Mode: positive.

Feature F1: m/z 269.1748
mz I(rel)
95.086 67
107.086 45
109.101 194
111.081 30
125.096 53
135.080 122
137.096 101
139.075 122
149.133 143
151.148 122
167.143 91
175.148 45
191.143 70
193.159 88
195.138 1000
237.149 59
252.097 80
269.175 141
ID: Composition C15H25O4+; not identified further. Estimated probability 1.00. Observed at 9.9 min.
Annotated peaks: 269.175 = precursor; 237.149 = C14H21O3+ (CH4O lost); 195.138 = C12H19O2+ (C3H6O2 lost); 193.159 = C13H21O+ (C2H4O3 lost); 191.143 = C13H19O+ (C2H6O3 lost); 175.148 = C13H19+ (C2H6O4 lost); 167.143 = C11H19O+ (C4H6O3 lost); 151.148 = C11H19+ (C4H6O4 lost); 149.133 = C11H17+ (C4H8O4 lost); 139.075 = C8H11O2+ (C7H14O2 lost); 137.096 = C9H13O+ (C6H12O3 lost); 135.080 = C9H11O+ (C6H14O3 lost); 125.096 = C8H13O+ (C7H12O3 lost); 109.101 = C8H13+ (C7H12O4 lost); 107.086 = C8H11+ (C7H14O4 lost); 95.086 = C7H11+ (C8H14O4 lost)

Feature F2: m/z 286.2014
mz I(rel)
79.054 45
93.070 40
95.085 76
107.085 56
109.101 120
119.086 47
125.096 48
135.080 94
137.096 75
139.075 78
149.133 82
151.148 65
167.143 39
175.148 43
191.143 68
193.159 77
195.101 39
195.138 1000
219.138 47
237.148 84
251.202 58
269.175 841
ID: Composition C15H28NO4+; not identified further. Estimated probability 1.00. Observed at 9.9 min.
Annotated peaks: 269.175 = C15H25O4+ (NH3 lost); 237.148 = C14H21O3+ (CH7NO lost); 219.138 = C14H19O2+ (CH9NO2 lost); 195.138 = C12H19O2+ (C3H9NO2 lost); 193.159 = C13H21O+ (C2H7NO3 lost); 191.143 = C13H19O+ (C2H9NO3 lost); 175.148 = C13H19+ (C2H9NO4 lost); 151.148 = C11H19+ (C4H9NO4 lost); 149.133 = C11H17+ (C4H11NO4 lost); 139.075 = C8H11O2+ (C7H17NO2 lost); 137.096 = C9H13O+ (C6H15NO3 lost); 135.080 = C9H11O+ (C6H17NO3 lost); 125.096 = C8H13O+ (C7H15NO3 lost); 119.086 = C9H11+ (C6H17NO4 lost); 109.101 = C8H13+ (C7H15NO4 lost); 107.085 = C8H11+ (C7H17NO4 lost); 95.085 = C7H11+ (C8H17NO4 lost); 79.054 = C6H7+

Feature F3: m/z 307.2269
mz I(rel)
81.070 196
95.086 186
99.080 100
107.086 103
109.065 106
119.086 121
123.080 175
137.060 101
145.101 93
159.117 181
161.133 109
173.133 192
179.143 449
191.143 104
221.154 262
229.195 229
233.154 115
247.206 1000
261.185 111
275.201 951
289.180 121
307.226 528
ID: Composition C19H31O3+; not identified further. Estimated probability 1.00. Observed at 9.9 min.
Annotated peaks: 307.226 = precursor; 275.201 = C18H27O2+ (CH4O lost); 261.185 = C17H25O2+ (C2H6O lost); 247.206 = C17H27O+ (C2H4O2 lost); 233.154 = C15H21O2+ (C4H10O lost); 229.195 = C17H25+ (C2H6O3 lost); 221.154 = C14H21O2+ (C5H10O lost); 191.143 = C13H19O+ (C6H12O2 lost); 179.143 = C12H19O+ (C7H12O2 lost); 173.133 = C13H17+ (C6H14O3 lost); 161.133 = C12H17+ (C7H14O3 lost); 159.117 = C12H15+ (C7H16O3 lost); 145.101 = C11H13+ (C8H18O3 lost); 137.060 = C8H9O2+ (C11H22O lost); 123.080 = C8H11O+ (C11H20O2 lost); 119.086 = C9H11+ (C10H20O3 lost); 109.065 = C7H9O+ (C12H22O2 lost); 107.086 = C8H11+; 99.080 = C6H11O+; 95.086 = C7H11+; 81.070 = C6H9+

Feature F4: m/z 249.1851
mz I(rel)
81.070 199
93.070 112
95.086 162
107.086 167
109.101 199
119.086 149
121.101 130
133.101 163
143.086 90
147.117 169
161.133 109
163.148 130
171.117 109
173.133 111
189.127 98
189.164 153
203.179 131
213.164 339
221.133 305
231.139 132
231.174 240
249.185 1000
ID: Composition C16H25O2+; not identified further. Estimated probability 1.00. Observed at 10.0 min.
Annotated peaks: 249.185 = precursor; 231.174 = C16H23O+ (H2O lost); 213.164 = C16H21+ (2 H2O lost); 203.179 = C15H23+ (CH2O2 lost); 189.164 = C14H21+ (C2H4O2 lost); 189.127 = C13H17O+ (C3H8O lost); 173.133 = C13H17+ (C3H8O2 lost); 171.117 = C13H15+ (C3H10O2 lost); 163.148 = C12H19+ (C4H6O2 lost); 161.133 = C12H17+ (C4H8O2 lost); 147.117 = C11H15+ (C5H10O2 lost); 133.101 = C10H13+ (C6H12O2 lost); 121.101 = C9H13+ (C7H12O2 lost); 119.086 = C9H11+ (C7H14O2 lost); 109.101 = C8H13+ (C8H12O2 lost); 107.086 = C8H11+ (C8H14O2 lost); 95.086 = C7H11+ (C9H14O2 lost); 93.070 = C7H9+ (C9H16O2 lost); 81.070 = C6H9+ (C10H16O2 lost)

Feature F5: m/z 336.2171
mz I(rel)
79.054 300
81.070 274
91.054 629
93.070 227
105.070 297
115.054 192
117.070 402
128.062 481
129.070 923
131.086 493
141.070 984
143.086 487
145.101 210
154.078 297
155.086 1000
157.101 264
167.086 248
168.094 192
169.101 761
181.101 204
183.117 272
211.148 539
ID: Composition C19H30NO4+; not identified further. Estimated probability 0.99. Observed at 10.0 min.
Annotated peaks: 211.148 = C16H19+ (C3H11NO4 lost); 183.117 = C14H15+ (C5H15NO4 lost); 181.101 = C14H13+ (C5H17NO4 lost); 169.101 = C13H13+ (C6H17NO4 lost); 168.094 = C13H12+•; 167.086 = C13H11+ (C6H19NO4 lost); 157.101 = C12H13+ (C7H17NO4 lost); 155.086 = C12H11+ (C7H19NO4 lost); 154.078 = C12H10+•; 145.101 = C11H13+ (C8H17NO4 lost); 143.086 = C11H11+ (C8H19NO4 lost); 141.070 = C11H9+ (C8H21NO4 lost); 131.086 = C10H11+; 129.070 = C10H9+; 128.062 = C10H8+•; 117.070 = C9H9+; 115.054 = C9H7+; 105.070 = C8H9+; 93.070 = C7H9+; 91.054 = C7H7+; 81.070 = C6H9+; 79.054 = C6H7+

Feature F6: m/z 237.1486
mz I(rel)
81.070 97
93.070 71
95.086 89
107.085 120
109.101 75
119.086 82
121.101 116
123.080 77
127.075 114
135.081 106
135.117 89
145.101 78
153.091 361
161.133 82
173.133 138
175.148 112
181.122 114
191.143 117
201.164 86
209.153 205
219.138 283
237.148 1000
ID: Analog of Terrecyclic Acid (C=C1C(=O)CC2C3CCC(C(=O)O)C12CC3(C)C); mass difference -12.0000, -C. Ion C14H21O3+, neutral C14H20O3. Treat the relationship as a lead only. Observed at 10.0 min.
Annotated peaks: 237.148 = precursor; 219.138 = C14H19O2+ (H2O lost); 209.153 = C13H21O2+ (CO lost); 191.143 = C13H19O+ (CH2O2 lost); 175.148 = C13H19+ (CH2O3 lost); 173.133 = C13H17+ (CH2O2 + H2O lost); 161.133 = C12H17+ (C2H4O3 lost); 153.091 = C9H13O2+ (C5H8O lost); 145.101 = C11H13+ (C3H8O3 lost); 135.117 = C10H15+ (C4H6O3 lost); 135.081 = C9H11O+ (C5H10O2 lost); 123.080 = C8H11O+ (C6H10O2 lost); 121.101 = C9H13+ (C5H8O3 lost); 119.086 = C9H11+ (C5H10O3 lost); 109.101 = C8H13+ (C6H8O3 lost); 107.085 = C8H11+ (C6H10O3 lost); 95.086 = C7H11+ (C7H10O3 lost); 93.070 = C7H9+ (C7H12O3 lost); 81.070 = C6H9+ (C8H12O3 lost)

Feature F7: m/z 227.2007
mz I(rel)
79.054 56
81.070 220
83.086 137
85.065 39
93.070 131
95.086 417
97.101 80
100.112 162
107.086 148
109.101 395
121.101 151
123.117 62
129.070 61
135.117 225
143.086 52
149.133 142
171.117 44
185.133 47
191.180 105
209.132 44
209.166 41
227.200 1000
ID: Likely formula C14H26O2 ([M+H]+, ion C14H27O2+). Estimated probability 0.92. Observed at 10.0 min.
Annotated peaks: 227.200 = precursor; 191.180 = C14H23+ (2 H2O lost); 149.133 = C11H17+ (C3H10O2 lost); 123.117 = C9H15+ (C5H12O2 lost); 121.101 = C9H13+ (C5H14O2 lost); 109.101 = C8H13+ (C6H14O2 lost); 107.086 = C8H11+ (C6H16O2 lost); 97.101 = C7H13+ (C7H14O2 lost); 95.086 = C7H11+ (C7H16O2 lost); 93.070 = C7H9+ (C7H18O2 lost); 85.065 = C5H9O+ (C9H18O lost); 83.086 = C6H11+ (C8H16O2 lost); 81.070 = C6H9+ (C8H18O2 lost); 79.054 = C6H7+ (C8H20O2 lost)

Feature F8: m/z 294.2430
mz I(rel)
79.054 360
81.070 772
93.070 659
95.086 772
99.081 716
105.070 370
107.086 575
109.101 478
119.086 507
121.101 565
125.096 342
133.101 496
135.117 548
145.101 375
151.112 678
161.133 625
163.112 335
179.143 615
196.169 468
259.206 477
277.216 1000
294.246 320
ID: Composition C18H32NO2+; not identified further. Estimated probability 0.98. Observed at 10.1 min.
Annotated peaks: 294.246 = precursor; 277.216 = C18H29O2+ (NH3 lost); 259.206 = C18H27O+ (H2O + NH3 lost); 196.169 = C12H22NO+ (C6H10O lost); 179.143 = C12H19O+ (C6H13NO lost); 163.112 = C11H15O+ (C7H17NO lost); 161.133 = C12H17+ (C6H15NO2 lost); 151.112 = C10H15O+ (C8H17NO lost); 145.101 = C11H13+ (C7H19NO2 lost); 135.117 = C10H15+ (C8H17NO2 lost); 133.101 = C10H13+ (C8H19NO2 lost); 125.096 = C8H13O+ (C10H19NO lost); 121.101 = C9H13+ (C9H19NO2 lost); 119.086 = C9H11+ (C9H21NO2 lost); 109.101 = C8H13+ (C10H19NO2 lost); 107.086 = C8H11+ (C10H21NO2 lost); 105.070 = C8H9+ (C10H23NO2 lost); 99.081 = C6H11O+ (C12H21NO lost); 95.086 = C7H11+ (C11H21NO2 lost); 93.070 = C7H9+; 81.070 = C6H9+; 79.054 = C6H7+

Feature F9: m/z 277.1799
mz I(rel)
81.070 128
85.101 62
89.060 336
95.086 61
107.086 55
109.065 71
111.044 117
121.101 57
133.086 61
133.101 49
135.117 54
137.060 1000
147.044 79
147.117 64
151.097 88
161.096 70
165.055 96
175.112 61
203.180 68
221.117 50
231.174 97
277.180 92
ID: Composition C17H25O3+; not identified further. Estimated probability 1.00. Observed at 10.1 min.
Annotated peaks: 277.180 = precursor; 231.174 = C16H23O+ (CH2O2 lost); 221.117 = C13H17O3+ (C4H8 lost); 203.180 = C15H23+ (C2H2O3 lost); 175.112 = C12H15O+ (C5H10O2 lost); 165.055 = C9H9O3+ (C8H16 lost); 161.096 = C11H13O+ (C6H12O2 lost); 147.117 = C11H15+ (C6H10O3 lost); 147.044 = C9H7O2+ (C8H18O lost); 137.060 = C8H9O2+ (C9H16O lost); 135.117 = C10H15+ (C7H10O3 lost); 133.101 = C10H13+ (C7H12O3 lost); 121.101 = C9H13+ (C8H12O3 lost); 111.044 = C6H7O2+ (C11H18O lost); 109.065 = C7H9O+ (C10H16O2 lost); 107.086 = C8H11+ (C9H14O3 lost); 95.086 = C7H11+ (C10H14O3 lost); 85.101 = C6H13+ (C11H12O3 lost); 81.070 = C6H9+ (C11H16O3 lost)

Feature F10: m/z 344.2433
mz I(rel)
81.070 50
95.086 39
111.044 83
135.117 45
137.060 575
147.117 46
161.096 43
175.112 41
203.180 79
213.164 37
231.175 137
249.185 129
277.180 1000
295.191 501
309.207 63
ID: Likely formula C18H30O5 ([M+NH4]+, ion C18H34NO5+). Estimated probability 0.99. Observed at 10.1 min.
Possible structures for C18H30O5 [M+NH4]+ (probability): 11-(2-methoxy-3,4-dimethyl-5-oxofuran-2-yl)undecanoic acid, COC1(CCCCCCCCCCC(=O)O)OC(=O)C(C)=C1C 21%; COC(=O)CCCCCCCCCCC1(O)OC(=O)C(C)=C1C 5%; methyl 13-oxo-13-(2-oxooxolan-3-yl)tridecanoate, COC(=O)CCCCCCCCCCCC(=O)C1CCOC1=O 4%; not listed 70%
Annotated peaks: 295.191 = C17H27O4+ (CH7NO lost); 277.180 = C17H25O3+ (CH9NO2 lost); 249.185 = C16H25O2+ (C2H9NO3 lost); 231.175 = C16H23O+ (C2H11NO4 lost); 203.180 = C15H23+ (C3H11NO5 lost); 175.112 = C12H15O+ (C6H19NO4 lost); 161.096 = C11H13O+ (C7H21NO4 lost); 147.117 = C11H15+ (C7H19NO5 lost); 137.060 = C8H9O2+; 135.117 = C10H15+; 111.044 = C6H7O2+; 81.070 = C6H9+

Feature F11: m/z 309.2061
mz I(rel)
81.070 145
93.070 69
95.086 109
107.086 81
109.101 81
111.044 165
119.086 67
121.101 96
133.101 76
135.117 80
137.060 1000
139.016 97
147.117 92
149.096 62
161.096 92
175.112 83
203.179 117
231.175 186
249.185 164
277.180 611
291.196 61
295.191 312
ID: Composition C18H29O4+; not identified further. Estimated probability 0.98. Observed at 10.1 min.
Annotated peaks: 295.191 = C17H27O4+ (CH2 lost); 291.196 = C18H27O3+ (H2O lost); 277.180 = C17H25O3+ (CH4O lost); 249.185 = C16H25O2+ (C2H4O2 lost); 231.175 = C16H23O+ (C2H6O3 lost); 203.179 = C15H23+ (C3H6O4 lost); 175.112 = C12H15O+ (C6H14O3 lost); 161.096 = C11H13O+ (C7H16O3 lost); 149.096 = C10H13O+ (C8H16O3 lost); 147.117 = C11H15+ (C7H14O4 lost); 137.060 = C8H9O2+ (C10H20O2 lost); 135.117 = C10H15+ (C8H14O4 lost); 133.101 = C10H13+ (C8H16O4 lost); 121.101 = C9H13+ (C9H16O4 lost); 119.086 = C9H11+ (C9H18O4 lost); 111.044 = C6H7O2+ (C12H22O2 lost); 109.101 = C8H13+; 107.086 = C8H11+; 95.086 = C7H11+; 93.070 = C7H9+; 81.070 = C6H9+

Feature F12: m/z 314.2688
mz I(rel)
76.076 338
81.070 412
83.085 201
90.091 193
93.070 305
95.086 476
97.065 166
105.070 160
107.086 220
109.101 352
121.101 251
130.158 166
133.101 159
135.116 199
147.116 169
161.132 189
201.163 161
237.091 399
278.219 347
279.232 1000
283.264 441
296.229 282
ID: Composition C18H36NO3+; not identified further. Estimated probability 0.95. Observed at 10.1 min.
Annotated peaks: 279.232 = C18H31O2+ (H2O + NH3 lost); 201.163 = C15H21+ (C3H15NO3 lost); 161.132 = C12H17+ (C6H19NO3 lost); 147.116 = C11H15+ (C7H21NO3 lost); 135.116 = C10H15+ (C8H21NO3 lost); 133.101 = C10H13+ (C8H23NO3 lost); 130.158 = C8H20N+ (C10H16O3 lost); 121.101 = C9H13+ (C9H23NO3 lost); 109.101 = C8H13+; 107.086 = C8H11+; 105.070 = C8H9+; 97.065 = C6H9O+; 95.086 = C7H11+; 93.070 = C7H9+; 90.091 = C4H12NO+; 83.085 = C6H11+; 81.070 = C6H9+; 76.076 = C3H10NO+

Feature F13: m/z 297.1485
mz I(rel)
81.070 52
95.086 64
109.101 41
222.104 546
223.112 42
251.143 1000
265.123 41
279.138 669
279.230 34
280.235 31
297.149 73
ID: Composition C19H21O3+; not identified further. Estimated probability 1.00. Observed at 10.1 min.
Annotated peaks: 297.149 = precursor; 279.138 = C19H19O2+ (H2O lost); 265.123 = C18H17O2+ (CH4O lost); 251.143 = C18H19O+ (CH2O2 lost); 223.112 = C16H15O+ (C3H6O2 lost); 222.104 = C16H14O+•; 109.101 = C8H13+ (C11H8O3 lost); 95.086 = C7H11+; 81.070 = C6H9+

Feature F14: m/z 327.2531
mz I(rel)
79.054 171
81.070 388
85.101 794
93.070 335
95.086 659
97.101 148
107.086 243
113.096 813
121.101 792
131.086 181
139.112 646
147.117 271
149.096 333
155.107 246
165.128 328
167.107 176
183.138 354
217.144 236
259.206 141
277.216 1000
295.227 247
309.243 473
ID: Composition C19H35O4+; not identified further. Class: Fatty Acyls. Estimated probability 1.00. Observed at 10.2 min.
Annotated peaks: 309.243 = C19H33O3+ (H2O lost); 295.227 = C18H31O3+ (CH4O lost); 277.216 = C18H29O2+ (CH6O2 lost); 259.206 = C18H27O+ (CH8O3 lost); 217.144 = C11H21O4+ (C8H14 lost); 183.138 = C11H19O2+ (C8H16O2 lost); 167.107 = C10H15O2+ (C9H20O2 lost); 165.128 = C11H17O+ (C8H18O3 lost); 155.107 = C9H15O2+ (C10H20O2 lost); 149.096 = C10H13O+ (C9H22O3 lost); 147.117 = C11H15+ (C8H20O4 lost); 139.112 = C9H15O+ (C10H20O3 lost); 131.086 = C10H11+ (C9H24O4 lost); 121.101 = C9H13+; 113.096 = C7H13O+; 107.086 = C8H11+; 97.101 = C7H13+; 95.086 = C7H11+; 93.070 = C7H9+; 85.101 = C6H13+; 81.070 = C6H9+; 79.054 = C6H7+

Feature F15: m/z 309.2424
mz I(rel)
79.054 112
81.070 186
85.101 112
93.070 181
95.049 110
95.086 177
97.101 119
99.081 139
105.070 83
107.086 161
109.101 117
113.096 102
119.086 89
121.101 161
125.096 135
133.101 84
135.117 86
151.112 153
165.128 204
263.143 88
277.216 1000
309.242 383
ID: Composition C19H33O3+; not identified further. Class: Fatty Acyls. Estimated probability 1.00. Possibly an in-source product of F14. Observed at 10.2 min.
Annotated peaks: 309.242 = precursor; 277.216 = C18H29O2+ (CH4O lost); 165.128 = C11H17O+ (C8H16O2 lost); 151.112 = C10H15O+ (C9H18O2 lost); 135.117 = C10H15+ (C9H18O3 lost); 133.101 = C10H13+ (C9H20O3 lost); 125.096 = C8H13O+ (C11H20O2 lost); 121.101 = C9H13+ (C10H20O3 lost); 119.086 = C9H11+ (C10H22O3 lost); 113.096 = C7H13O+ (C12H20O2 lost); 109.101 = C8H13+; 107.086 = C8H11+; 105.070 = C8H9+; 99.081 = C6H11O+; 97.101 = C7H13+; 95.086 = C7H11+; 95.049 = C6H7O+; 93.070 = C7H9+; 85.101 = C6H13+; 81.070 = C6H9+; 79.054 = C6H7+

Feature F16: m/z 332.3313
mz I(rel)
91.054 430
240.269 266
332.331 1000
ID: Composition C23H42N+; not identified further. Estimated probability 1.00. Observed at 10.2 min.
Annotated peaks: 332.331 = precursor; 240.269 = C16H34N+ (C7H8 lost); 91.054 = C7H7+

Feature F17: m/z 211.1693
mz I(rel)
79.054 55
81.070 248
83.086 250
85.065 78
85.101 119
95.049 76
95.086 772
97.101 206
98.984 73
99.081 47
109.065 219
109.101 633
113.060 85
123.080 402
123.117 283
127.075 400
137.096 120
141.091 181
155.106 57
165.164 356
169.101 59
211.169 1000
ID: Likely formula C13H22O2 ([M+H]+, ion C13H23O2+). Estimated probability 0.99. Observed at 10.2 min.
Annotated peaks: 211.169 = precursor; 165.164 = C12H21+ (CH2O2 lost); 155.106 = C9H15O2+ (C4H8 lost); 141.091 = C8H13O2+ (C5H10 lost); 137.096 = C9H13O+ (C4H10O lost); 127.075 = C7H11O2+ (C6H12 lost); 123.117 = C9H15+ (C4H8O2 lost); 123.080 = C8H11O+ (C5H12O lost); 113.060 = C6H9O2+ (C7H14 lost); 109.101 = C8H13+ (C5H10O2 lost); 109.065 = C7H9O+ (C6H14O lost); 99.081 = C6H11O+ (C7H12O lost); 97.101 = C7H13+ (C6H10O2 lost); 95.086 = C7H11+ (C6H12O2 lost); 95.049 = C6H7O+ (C7H16O lost); 85.101 = C6H13+ (C7H10O2 lost); 85.065 = C5H9O+ (C8H14O lost); 83.086 = C6H11+ (C7H12O2 lost); 81.070 = C6H9+ (C7H14O2 lost); 79.054 = C6H7+ (C7H16O2 lost)

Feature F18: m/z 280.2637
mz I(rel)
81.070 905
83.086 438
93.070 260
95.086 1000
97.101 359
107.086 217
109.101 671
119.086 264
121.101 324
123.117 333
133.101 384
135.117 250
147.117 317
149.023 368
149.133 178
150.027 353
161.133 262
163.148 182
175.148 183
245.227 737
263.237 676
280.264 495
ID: Composition C18H34NO+; not identified further. Estimated probability 0.99. Observed at 10.2 min.
Annotated peaks: 280.264 = precursor; 263.237 = C18H31O+ (NH3 lost); 245.227 = C18H29+ (H2O + NH3 lost); 163.148 = C12H19+ (C6H15NO lost); 149.133 = C11H17+ (C7H17NO lost); 147.117 = C11H15+ (C7H19NO lost); 135.117 = C10H15+ (C8H19NO lost); 133.101 = C10H13+ (C8H21NO lost); 123.117 = C9H15+ (C9H19NO lost); 121.101 = C9H13+ (C9H21NO lost); 119.086 = C9H11+ (C9H23NO lost); 109.101 = C8H13+ (C10H21NO lost); 107.086 = C8H11+ (C10H23NO lost); 97.101 = C7H13+ (C11H21NO lost); 95.086 = C7H11+ (C11H23NO lost); 93.070 = C7H9+ (C11H25NO lost); 83.086 = C6H11+ (C12H23NO lost); 81.070 = C6H9+ (C12H25NO lost)

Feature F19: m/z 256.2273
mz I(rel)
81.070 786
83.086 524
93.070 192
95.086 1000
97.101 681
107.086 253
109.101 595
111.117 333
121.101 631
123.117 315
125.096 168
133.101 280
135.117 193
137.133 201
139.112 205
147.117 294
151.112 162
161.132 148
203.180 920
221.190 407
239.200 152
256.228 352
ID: Composition C15H30NO2+; not identified further. Estimated probability 0.99. Observed at 10.2 min.
Annotated peaks: 256.228 = precursor; 239.200 = C15H27O2+ (NH3 lost); 221.190 = C15H25O+ (H2O + NH3 lost); 203.180 = C15H23+ (2 H2O + NH3 lost); 161.132 = C12H17+ (C3H13NO2 lost); 139.112 = C9H15O+ (C6H15NO lost); 137.133 = C10H17+ (C5H13NO2 lost); 135.117 = C10H15+ (C5H15NO2 lost); 133.101 = C10H13+ (C5H17NO2 lost); 125.096 = C8H13O+ (C7H17NO lost); 123.117 = C9H15+ (C6H15NO2 lost); 121.101 = C9H13+ (C6H17NO2 lost); 111.117 = C8H15+ (C7H15NO2 lost); 109.101 = C8H13+ (C7H17NO2 lost); 107.086 = C8H11+ (C7H19NO2 lost); 97.101 = C7H13+ (C8H17NO2 lost); 95.086 = C7H11+ (C8H19NO2 lost); 93.070 = C7H9+ (C8H21NO2 lost); 83.086 = C6H11+ (C9H19NO2 lost); 81.070 = C6H9+ (C9H21NO2 lost)

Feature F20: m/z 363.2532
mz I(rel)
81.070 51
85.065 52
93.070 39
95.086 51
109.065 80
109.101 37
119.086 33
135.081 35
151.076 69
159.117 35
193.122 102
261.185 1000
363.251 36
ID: Composition C22H35O4+; not identified further. Estimated probability 1.00. Observed at 10.2 min.
Annotated peaks: 363.251 = precursor; 261.185 = C17H25O2+ (C5H10O2 lost); 193.122 = C12H17O2+ (C10H18O2 lost); 151.076 = C9H11O2+; 109.065 = C7H9O+; 95.086 = C7H11+; 85.065 = C5H9O+; 81.070 = C6H9+

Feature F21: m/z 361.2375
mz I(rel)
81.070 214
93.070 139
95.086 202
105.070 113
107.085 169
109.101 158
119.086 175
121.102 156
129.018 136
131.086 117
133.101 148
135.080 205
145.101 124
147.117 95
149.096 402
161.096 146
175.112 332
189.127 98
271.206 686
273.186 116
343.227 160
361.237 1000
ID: Likely formula C22H32O4 ([M+H]+, ion C22H33O4+). Estimated probability 0.84. Observed at 10.3 min.
Annotated peaks: 361.237 = precursor; 343.227 = C22H31O3+ (H2O lost); 273.186 = C18H25O2+ (C4H8O2 lost); 271.206 = C19H27O+ (C3H6O3 lost); 189.127 = C13H17O+ (C9H16O3 lost); 175.112 = C12H15O+ (C10H18O3 lost); 161.096 = C11H13O+; 149.096 = C10H13O+; 147.117 = C11H15+; 145.101 = C11H13+; 135.080 = C9H11O+; 133.101 = C10H13+; 131.086 = C10H11+; 129.018 = C5H5O4+; 121.102 = C9H13+; 119.086 = C9H11+; 109.101 = C8H13+; 107.085 = C8H11+; 105.070 = C8H9+; 95.086 = C7H11+; 93.070 = C7H9+; 81.070 = C6H9+

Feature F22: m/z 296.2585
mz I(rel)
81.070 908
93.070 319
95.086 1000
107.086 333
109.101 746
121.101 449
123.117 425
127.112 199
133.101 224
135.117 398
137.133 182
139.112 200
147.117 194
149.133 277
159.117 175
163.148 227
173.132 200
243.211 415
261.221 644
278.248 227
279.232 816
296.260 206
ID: Composition C18H34NO2+; not identified further. Estimated probability 1.00. Observed at 10.3 min.
Annotated peaks: 296.260 = precursor; 279.232 = C18H31O2+ (NH3 lost); 278.248 = C18H32NO+ (H2O lost); 261.221 = C18H29O+ (H2O + NH3 lost); 243.211 = C18H27+ (2 H2O + NH3 lost); 163.148 = C12H19+ (C6H15NO2 lost); 159.117 = C12H15+ (C6H19NO2 lost); 149.133 = C11H17+ (C7H17NO2 lost); 147.117 = C11H15+ (C7H19NO2 lost); 139.112 = C9H15O+ (C9H19NO lost); 137.133 = C10H17+ (C8H17NO2 lost); 135.117 = C10H15+ (C8H19NO2 lost); 133.101 = C10H13+ (C8H21NO2 lost); 127.112 = C8H15O+ (C10H19NO lost); 123.117 = C9H15+ (C9H19NO2 lost); 121.101 = C9H13+ (C9H21NO2 lost); 109.101 = C8H13+ (C10H21NO2 lost); 107.086 = C8H11+ (C10H23NO2 lost); 95.086 = C7H11+; 93.070 = C7H9+; 81.070 = C6H9+

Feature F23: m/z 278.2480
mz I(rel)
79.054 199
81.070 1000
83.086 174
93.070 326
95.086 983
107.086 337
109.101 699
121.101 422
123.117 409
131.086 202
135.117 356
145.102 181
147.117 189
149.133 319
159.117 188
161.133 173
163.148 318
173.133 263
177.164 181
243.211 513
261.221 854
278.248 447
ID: Composition C18H32NO+; not identified further. Estimated probability 0.96. Observed at 10.3 min.
Annotated peaks: 278.248 = precursor; 261.221 = C18H29O+ (NH3 lost); 243.211 = C18H27+ (H2O + NH3 lost); 177.164 = C13H21+ (C5H11NO lost); 163.148 = C12H19+ (C6H13NO lost); 161.133 = C12H17+ (C6H15NO lost); 149.133 = C11H17+ (C7H15NO lost); 147.117 = C11H15+ (C7H17NO lost); 145.102 = C11H13+ (C7H19NO lost); 135.117 = C10H15+ (C8H17NO lost); 131.086 = C10H11+ (C8H21NO lost); 123.117 = C9H15+ (C9H17NO lost); 121.101 = C9H13+ (C9H19NO lost); 109.101 = C8H13+ (C10H19NO lost); 107.086 = C8H11+ (C10H21NO lost); 95.086 = C7H11+ (C11H21NO lost); 93.070 = C7H9+ (C11H23NO lost); 83.086 = C6H11+ (C12H21NO lost); 81.070 = C6H9+ (C12H23NO lost); 79.054 = C6H7+ (C12H25NO lost)

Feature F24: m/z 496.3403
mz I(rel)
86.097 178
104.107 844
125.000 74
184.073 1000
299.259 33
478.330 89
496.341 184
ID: Level 3: LPC 16:0 | C24H50NO7P | [M+H]+. Observed at 10.3 min.
Annotated peaks: 496.341 = precursor; 478.330 = C24H49NO6P+ (H2O lost); 184.073 = C5H15NO4P+; 125.000 = C2H6O4P+; 104.107 = C5H14NO+; 86.097 = C5H12N+

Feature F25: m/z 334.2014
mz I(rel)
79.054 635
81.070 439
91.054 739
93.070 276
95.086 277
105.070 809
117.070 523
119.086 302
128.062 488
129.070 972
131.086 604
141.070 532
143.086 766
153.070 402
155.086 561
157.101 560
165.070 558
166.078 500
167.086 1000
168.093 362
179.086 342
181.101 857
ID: Composition C19H28NO4+; not identified further. Estimated probability 0.99. Observed at 10.3 min.
Annotated peaks: 181.101 = C14H13+ (C5H15NO4 lost); 179.086 = C14H11+ (C5H17NO4 lost); 168.093 = C13H12+•; 167.086 = C13H11+ (C6H17NO4 lost); 166.078 = C13H10+•; 165.070 = C13H9+ (C6H19NO4 lost); 157.101 = C12H13+ (C7H15NO4 lost); 155.086 = C12H11+ (C7H17NO4 lost); 153.070 = C12H9+ (C7H19NO4 lost); 143.086 = C11H11+ (C8H17NO4 lost); 141.070 = C11H9+ (C8H19NO4 lost); 131.086 = C10H11+; 129.070 = C10H9+; 128.062 = C10H8+•; 119.086 = C9H11+; 117.070 = C9H9+; 105.070 = C8H9+; 95.086 = C7H11+; 93.070 = C7H9+; 91.054 = C7H7+; 81.070 = C6H9+; 79.054 = C6H7+

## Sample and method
Source given for the study: environmental samples
Acquired on: Q Exactive
Study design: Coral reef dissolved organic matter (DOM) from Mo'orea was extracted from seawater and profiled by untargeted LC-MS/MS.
Method: Q Exactive LC-MS/MS, PPL extract
Material: seawater DOM (PPL extract)
Setting: coral reef, Mo'orea
Dataset: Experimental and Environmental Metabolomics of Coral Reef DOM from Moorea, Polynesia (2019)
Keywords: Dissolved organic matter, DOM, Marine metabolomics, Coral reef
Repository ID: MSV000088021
